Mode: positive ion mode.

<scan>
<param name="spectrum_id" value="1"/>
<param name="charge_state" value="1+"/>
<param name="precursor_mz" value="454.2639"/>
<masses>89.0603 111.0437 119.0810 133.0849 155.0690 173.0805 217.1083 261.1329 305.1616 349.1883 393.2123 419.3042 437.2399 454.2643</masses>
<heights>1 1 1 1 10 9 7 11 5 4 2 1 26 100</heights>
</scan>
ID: Ion C20H40NO10+, likely [M+NH4]+ of C20H36O10; structure open. Class: Carboxylic acids and derivatives. (p = 0.94). It comes off at 27 s.
Possible structures for C20H36O10 [M+NH4]+ (probability): O=C1CCCCC(=O)OCCOCCOCCOCCOCCOCCOCCO1 (in silico) 0.15; other 0.85

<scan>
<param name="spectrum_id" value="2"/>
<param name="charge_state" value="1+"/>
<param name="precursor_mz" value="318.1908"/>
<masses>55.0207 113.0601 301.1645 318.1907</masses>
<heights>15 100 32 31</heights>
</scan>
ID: Assigned ions: 301.1645 C15H25O6+, 113.0601 C6H9O2+. The ion is best explained as C15H28NO6+. It comes off at 34 s.

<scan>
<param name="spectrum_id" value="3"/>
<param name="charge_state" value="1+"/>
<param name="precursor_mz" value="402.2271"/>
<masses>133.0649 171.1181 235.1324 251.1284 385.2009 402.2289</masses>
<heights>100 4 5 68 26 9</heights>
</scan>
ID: Ion formula probably C23H32NO5+. (p = 0.67). It comes off at 55 s.

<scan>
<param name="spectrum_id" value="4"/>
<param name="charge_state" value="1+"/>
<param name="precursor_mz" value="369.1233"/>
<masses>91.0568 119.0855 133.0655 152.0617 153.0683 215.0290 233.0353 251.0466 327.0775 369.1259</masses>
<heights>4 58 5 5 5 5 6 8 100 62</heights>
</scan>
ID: Ion C21H22O4P+, likely [M+H]+ of C21H21O4P; structure open. Class: Organic phosphoric acids and derivatives. (p = 0.92). It comes off at 80 s.
Possible structures for C21H21O4P [M+H]+ (probability): 2-Isopropylphenyl diphenyl phosphate, CC(C)c1ccccc1OP(=O)(Oc1ccccc1)Oc1ccccc1 0.30; diphenyl (4-propan-2-ylphenyl) phosphate, CC(C)c1ccc(OP(=O)(Oc2ccccc2)Oc2ccccc2)cc1 0.19; diphenyl (3-propan-2-ylphenyl) phosphate, CC(C)c1cccc(OP(=O)(Oc2ccccc2)Oc2ccccc2)c1 0.03; other 0.48

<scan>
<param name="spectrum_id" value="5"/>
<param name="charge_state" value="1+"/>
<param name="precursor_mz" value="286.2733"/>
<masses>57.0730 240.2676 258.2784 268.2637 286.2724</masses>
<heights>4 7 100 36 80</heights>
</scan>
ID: Fragment formulas: 268.2637 C17H34NO+, 258.2784 C16H36NO+. Ion C17H36NO2+, likely [M+H]+ of C17H35NO2; structure open. (p = 0.94). It comes off at 116 s.

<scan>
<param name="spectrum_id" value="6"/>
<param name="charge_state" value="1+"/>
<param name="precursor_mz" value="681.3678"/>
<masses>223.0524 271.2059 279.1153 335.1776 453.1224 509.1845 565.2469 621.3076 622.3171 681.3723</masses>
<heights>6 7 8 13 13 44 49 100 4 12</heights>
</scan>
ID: Formula only (level 4): C38H45FN8O3, [M+H]+. It comes off at 281 s.

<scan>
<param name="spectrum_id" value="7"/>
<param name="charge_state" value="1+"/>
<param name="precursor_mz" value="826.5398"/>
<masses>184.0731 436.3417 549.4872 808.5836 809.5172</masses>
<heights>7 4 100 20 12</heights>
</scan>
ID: Fragments are those of a phosphatidylinositol. Mass fits PI 32:1, C41H77O13P, as [M+NH4]+. It comes off at 307 s.

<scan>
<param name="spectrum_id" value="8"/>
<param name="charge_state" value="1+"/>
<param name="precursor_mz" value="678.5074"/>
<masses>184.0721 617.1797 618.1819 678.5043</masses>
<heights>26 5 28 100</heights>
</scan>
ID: Level 3: PC 28:0 | C36H72NO8P | [M+H]+. It comes off at 312 s.

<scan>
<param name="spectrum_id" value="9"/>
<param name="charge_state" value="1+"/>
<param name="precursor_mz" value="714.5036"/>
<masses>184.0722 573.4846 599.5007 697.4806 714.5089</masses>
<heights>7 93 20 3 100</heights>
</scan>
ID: Formula only (level 4): ion C39H73NO8P+; adduct uncertain. It comes off at 352 s.

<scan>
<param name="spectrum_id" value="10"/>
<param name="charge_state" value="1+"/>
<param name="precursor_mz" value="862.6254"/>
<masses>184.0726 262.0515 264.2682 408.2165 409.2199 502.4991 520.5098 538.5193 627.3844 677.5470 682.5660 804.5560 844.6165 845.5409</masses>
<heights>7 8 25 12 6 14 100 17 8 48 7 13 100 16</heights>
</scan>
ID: Assigned ions: 844.6165 C46H86NO12+, 520.5098 C34H66NO2+, 264.2682 C18H34N+. Ion C46H88NO13+, likely [M+H]+ of C46H87NO13; structure open. Class: Sphingolipids. (p = 0.97). It comes off at 353 s.

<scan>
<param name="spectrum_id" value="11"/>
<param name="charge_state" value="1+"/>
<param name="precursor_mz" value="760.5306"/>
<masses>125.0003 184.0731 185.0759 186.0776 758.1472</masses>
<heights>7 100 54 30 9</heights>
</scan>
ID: [M+H]+ of PC O-36:8, C44H74NO7P (rule-based lipid annotation). It comes off at 372 s.

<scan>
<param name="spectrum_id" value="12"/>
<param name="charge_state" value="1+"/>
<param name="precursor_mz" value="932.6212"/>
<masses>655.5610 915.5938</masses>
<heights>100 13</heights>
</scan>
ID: Ion C49H91NO13P+, likely [M+NH4]+ of C49H87O13P; structure open. Class: Glycerophospholipids. (p = 1.00). It comes off at 381 s.

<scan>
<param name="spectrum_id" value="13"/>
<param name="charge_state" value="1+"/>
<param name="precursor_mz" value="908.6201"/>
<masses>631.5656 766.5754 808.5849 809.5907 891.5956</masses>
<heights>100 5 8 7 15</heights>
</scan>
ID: Peaks explained: 891.5956 C47H88O13P+, 631.5656 C41H75O4+. Lipid: PI 38:2 (C47H87O13P, [M+NH4]+). It comes off at 387 s.

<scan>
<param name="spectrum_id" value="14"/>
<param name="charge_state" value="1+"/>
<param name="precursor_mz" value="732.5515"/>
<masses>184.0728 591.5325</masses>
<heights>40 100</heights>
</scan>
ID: Fragment formulas: 591.5325 C38H71O4+, 184.0728 C5H15NO4P+. The ion is C40H79NO8P+. Class: Glycerophospholipids. (p = 0.96). It comes off at 420 s.

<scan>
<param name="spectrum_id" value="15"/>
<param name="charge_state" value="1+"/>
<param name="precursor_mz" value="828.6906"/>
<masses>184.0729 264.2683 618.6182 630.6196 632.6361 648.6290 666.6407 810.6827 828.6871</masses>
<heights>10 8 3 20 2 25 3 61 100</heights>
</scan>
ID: Fragment formulas: 810.6827 C48H92NO8+, 648.6290 C42H82NO3+, 630.6196 C42H80NO2+, 264.2683 C18H34N+. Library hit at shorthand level: HexCer 42:1;O3 | C48H93NO9 | [M+H]+. (hexosylceramide). It comes off at 493 s.

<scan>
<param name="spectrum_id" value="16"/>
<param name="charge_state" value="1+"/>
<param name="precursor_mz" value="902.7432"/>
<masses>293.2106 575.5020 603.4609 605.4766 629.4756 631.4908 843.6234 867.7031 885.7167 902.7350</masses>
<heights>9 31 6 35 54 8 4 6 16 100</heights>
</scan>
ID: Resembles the [M+NH4]+ spectrum of TG 52:5 (m/z 870.7545); the precursor differs by +O2. 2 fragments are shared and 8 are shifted. That gives C55H96O8 ([M+NH4]+). Probably two more oxygens; the site is not known. The scaffold is a hypothesis. It comes off at 518 s.

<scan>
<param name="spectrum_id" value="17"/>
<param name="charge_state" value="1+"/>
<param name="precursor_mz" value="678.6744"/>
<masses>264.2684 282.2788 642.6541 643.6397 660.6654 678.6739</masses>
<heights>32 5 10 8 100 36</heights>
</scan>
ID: Level 3: Cer 18:1;O2/26:0 | C44H87NO3 | [M+H]+. It comes off at 557 s.

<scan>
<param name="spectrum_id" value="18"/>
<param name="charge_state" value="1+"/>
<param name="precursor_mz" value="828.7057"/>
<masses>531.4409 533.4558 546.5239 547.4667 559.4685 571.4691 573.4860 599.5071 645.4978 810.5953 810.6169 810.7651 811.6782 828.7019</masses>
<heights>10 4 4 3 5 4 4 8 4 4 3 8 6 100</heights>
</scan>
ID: Precursor ion composition C52H94NO6+; no structure assigned. It comes off at 576 s.

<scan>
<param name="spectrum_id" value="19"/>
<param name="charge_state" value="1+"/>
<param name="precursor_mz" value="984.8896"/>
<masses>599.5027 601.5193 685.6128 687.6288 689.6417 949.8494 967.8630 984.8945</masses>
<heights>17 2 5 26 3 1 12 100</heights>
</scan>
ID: Main product ions: 687.6288 C45H83O4+, 685.6128 C45H81O4+, 599.5027 C39H67O4+. The ion is C63H118NO6+. Class: Glycerolipids. (p = 1.00). It comes off at 667 s.

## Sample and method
Organism: Homo sapiens
This injection: method: reversed-phase LC-MS, positive mode, QTOF; material: plasma; clinical group: scleroderma, high risk, normal pulmonary pressures; treatment: peak exercise
Title: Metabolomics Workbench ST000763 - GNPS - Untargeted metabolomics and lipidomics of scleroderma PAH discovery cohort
